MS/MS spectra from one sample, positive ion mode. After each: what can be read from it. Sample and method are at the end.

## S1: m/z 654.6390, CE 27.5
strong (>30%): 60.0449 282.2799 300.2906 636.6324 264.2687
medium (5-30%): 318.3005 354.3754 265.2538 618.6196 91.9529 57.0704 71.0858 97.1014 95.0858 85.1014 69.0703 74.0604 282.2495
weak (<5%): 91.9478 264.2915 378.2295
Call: Ion C41H84NO4+, likely [M+H]+ of C41H83NO4; structure open. Likely class: Sphingolipids. Retention 16.7 min.
Fragment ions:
- 636.6324 = C41H82NO3+ loss of H2O
- 618.6196 = C41H80NO2+ loss of 2 H2O
- 354.3754 = C23H48NO+
- 318.3005 = C18H40NO3+
- 300.2906 = C18H38NO2+
- 282.2799 = C18H36NO+
- 265.2538 = C18H33O+
- 264.2687 = C18H34N+
- 97.1014 = C7H13+
- 95.0858 = C7H11+
- 85.1014 = C6H13+
- 74.0604 = C3H8NO+
- 71.0858 = C5H11+
- 69.0703 = C5H9+
- 60.0449 = C2H6NO+
- 57.0704 = C4H9+

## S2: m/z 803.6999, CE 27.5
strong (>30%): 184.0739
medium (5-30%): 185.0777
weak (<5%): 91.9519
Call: Ion C46H96N2O6P+, likely [M+H]+ of C46H95N2O6P; structure open. Likely class: Sphingolipids. Retention 16.7 min.
Fragment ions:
- 184.0739 = C5H15NO4P+

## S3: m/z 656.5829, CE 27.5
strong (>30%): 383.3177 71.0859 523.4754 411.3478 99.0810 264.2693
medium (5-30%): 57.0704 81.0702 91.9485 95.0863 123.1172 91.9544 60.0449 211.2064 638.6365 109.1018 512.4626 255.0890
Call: The ion is C39H78NO6+. Likely class: Glycerolipids. Retention 16.7 min.
Fragment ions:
- 523.4754 = C33H63O4+
- 411.3478 = C25H47O4+
- 383.3177 = C23H43O4+
- 264.2693 = C18H34N+
- 211.2064 = C14H27O+
- 123.1172 = C9H15+
- 109.1018 = C8H13+
- 99.0810 = C6H11O+
- 95.0863 = C7H11+
- 81.0702 = C6H9+
- 71.0859 = C5H11+
- 57.0704 = C4H9+

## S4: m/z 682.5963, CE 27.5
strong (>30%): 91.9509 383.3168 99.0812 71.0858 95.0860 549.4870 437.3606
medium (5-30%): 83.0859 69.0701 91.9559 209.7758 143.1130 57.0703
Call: Lipid: TG 38:1 (C41H76O6, [M+NH4]+). Retention 16.8 min.
Fragment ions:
- 549.4870 = C35H65O4+
- 437.3606 = C27H49O4+
- 383.3168 = C23H43O4+
- 99.0812 = C6H11O+
- 95.0860 = C7H11+
- 83.0859 = C6H11+
- 71.0858 = C5H11+
- 69.0701 = C5H9+
- 57.0703 = C4H9+

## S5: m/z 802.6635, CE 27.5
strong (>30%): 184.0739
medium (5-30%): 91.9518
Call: [M+H]+ of PC O-38:1, C46H92NO7P (rule-based lipid annotation). Only the total of carbons and double bonds is known. Retention 16.8 min.
Fragment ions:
- 184.0739 = C5H15NO4P+

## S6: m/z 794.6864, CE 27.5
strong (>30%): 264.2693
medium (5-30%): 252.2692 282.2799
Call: Ion C48H92NO7+, likely [M+H-H2O]+ of C48H93NO8; structure open. Likely class: Sphingolipids. Retention 16.9 min.
Fragment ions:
- 282.2799 = C18H36NO+
- 264.2693 = C18H34N+
- 252.2692 = C17H34N+

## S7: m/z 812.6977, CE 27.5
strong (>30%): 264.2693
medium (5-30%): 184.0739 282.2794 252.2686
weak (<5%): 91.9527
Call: [M+H]+ of HexCer 18:1;O2/24:0, C48H93NO8 (rule-based lipid annotation). Retention 16.9 min.
Fragment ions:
- 282.2794 = C18H36NO+
- 264.2693 = C18H34N+
- 252.2686 = C17H34N+

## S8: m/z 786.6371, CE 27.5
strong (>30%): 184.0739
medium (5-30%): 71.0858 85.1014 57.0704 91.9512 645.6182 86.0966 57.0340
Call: The ion is C45H89NO7P+. Likely class: Glycerophospholipids. Retention 16.9 min.
Fragment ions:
- 645.6182 = C43H81O3+
- 184.0739 = C5H15NO4P+
- 86.0966 = C5H12N+
- 85.1014 = C6H13+
- 71.0858 = C5H11+
- 57.0704 = C4H9+
- 57.0340 = C3H5O+

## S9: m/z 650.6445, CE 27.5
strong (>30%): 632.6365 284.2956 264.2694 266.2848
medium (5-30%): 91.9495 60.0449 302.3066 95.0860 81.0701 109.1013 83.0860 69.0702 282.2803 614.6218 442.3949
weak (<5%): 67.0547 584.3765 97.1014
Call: [M+H]+ of Cer 18:1;O2/24:0, C42H83NO3 (rule-based lipid annotation). Retention 17.0 min.
Fragment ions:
- 632.6365 = C42H82NO2+ loss of H2O
- 614.6218 = C42H80NO+ loss of 2 H2O
- 302.3066 = C18H40NO2+
- 284.2956 = C18H38NO+
- 282.2803 = C18H36NO+
- 266.2848 = C18H36N+
- 264.2694 = C18H34N+
- 109.1013 = C8H13+
- 97.1014 = C7H13+
- 95.0860 = C7H11+
- 83.0860 = C6H11+
- 81.0701 = C6H9+
- 69.0702 = C5H9+
- 67.0547 = C5H7+
- 60.0449 = C2H6NO+

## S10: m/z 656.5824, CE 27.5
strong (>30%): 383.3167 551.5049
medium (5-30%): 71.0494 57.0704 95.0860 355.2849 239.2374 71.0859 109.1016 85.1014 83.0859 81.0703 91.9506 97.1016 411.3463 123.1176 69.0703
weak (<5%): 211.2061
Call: Ion C39H78NO6+, likely [M+NH4]+ of C39H74O6; structure open. Likely class: Glycerolipids. Retention 17.1 min.
Fragment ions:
- 551.5049 = C35H67O4+
- 411.3463 = C25H47O4+
- 383.3167 = C23H43O4+
- 355.2849 = C21H39O4+
- 239.2374 = C16H31O+
- 211.2061 = C14H27O+
- 123.1176 = C9H15+
- 109.1016 = C8H13+
- 97.1016 = C7H13+
- 95.0860 = C7H11+
- 85.1014 = C6H13+
- 83.0859 = C6H11+
- 81.0703 = C6H9+
- 71.0859 = C5H11+
- 71.0494 = C4H7O+
- 69.0703 = C5H9+
- 57.0704 = C4H9+

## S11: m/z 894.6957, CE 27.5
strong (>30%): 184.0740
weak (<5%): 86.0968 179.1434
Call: phosphatidylcholine; PC 44:4; C52H96NO8P; [M+H]+. Retention 17.1 min.
Fragment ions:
- 184.0740 = C5H15NO4P+
- 179.1434 = C12H19O+
- 86.0968 = C5H12N+

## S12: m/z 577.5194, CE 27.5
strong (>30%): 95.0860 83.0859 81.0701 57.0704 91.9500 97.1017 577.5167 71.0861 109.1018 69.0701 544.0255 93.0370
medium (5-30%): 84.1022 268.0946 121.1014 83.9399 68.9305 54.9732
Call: The ion is C37H69O4+. Retention 17.1 min.
Fragment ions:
- 577.5167 = C37H69O4+ precursor
- 121.1014 = C9H13+
- 109.1018 = C8H13+
- 97.1017 = C7H13+
- 95.0860 = C7H11+
- 83.0859 = C6H11+
- 81.0701 = C6H9+
- 71.0861 = C5H11+
- 69.0701 = C5H9+
- 57.0704 = C4H9+

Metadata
Species: Mus musculus
Mass spectrometer: Thermo Q Exactive Orbitrap
Study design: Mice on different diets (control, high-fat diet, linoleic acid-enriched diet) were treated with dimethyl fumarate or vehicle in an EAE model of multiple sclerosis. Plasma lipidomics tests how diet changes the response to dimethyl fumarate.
Treatment: dimethyl fumarate
Medium: control diet
Material: blood plasma
Sample metadata: diet: ctrl; sample source: Plasma
Title: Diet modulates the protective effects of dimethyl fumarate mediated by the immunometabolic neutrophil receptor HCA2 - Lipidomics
